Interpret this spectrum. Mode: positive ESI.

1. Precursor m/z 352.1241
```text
[334.1131 0.082] = C13H20NO9+
[274.0916 0.426]
[256.0809 0.057]
[214.0700 0.068]
[197.0440 0.078]
[193.1052 0.100]
[192.1016 1.000] = C11H14NO2+
[179.0343 0.099] = C9H7O4+
[167.0337 0.130] = C8H7O4+
[164.1066 0.073] = C10H14NO+
[151.0386 0.077] = C8H7O3+
[150.0550 0.059] = C8H8NO2+
[123.0442 0.061] = C7H7O2+
[121.0284 0.247] = C7H5O2+
[112.0394 0.073] = C5H6NO2+
[84.0448 0.061] = C4H6NO+
[81.0703 0.087] = C6H9+
[72.0812 0.083] = C4H10N+
[69.0703 0.069] = C5H9+
[67.0547 0.090] = C5H7+
[60.0451 0.096] = C2H6NO+
[55.0548 0.058] = C4H7+
```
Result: Ion C13H22NO10+, likely [M+H]+ of C13H21NO10; structure open. RT = 60 s.
Candidates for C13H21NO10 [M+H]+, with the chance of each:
  10% N-Acetyl-9-O-acetylneuraminic acid, CC(=O)NC1C(O)CC(O)(C(=O)O)OC1C(O)C(O)COC(C)=O
  7% CC(=O)NC1C(OC(C)=O)CC(O)(C(=O)O)OC1C(O)C(O)CO
  4% 7-O-Acetyl-N-acetylneuraminic acid, CC(=O)NC1C(O)CC(O)(C(=O)O)OC1C(OC(C)=O)C(O)CO
  79% not listed

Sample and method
Instrument: Q Exactive Plus
Sample metadata: method: C8 reverse phase, positive mode ddMS2, Q Exactive Plus; run type: standard
Study: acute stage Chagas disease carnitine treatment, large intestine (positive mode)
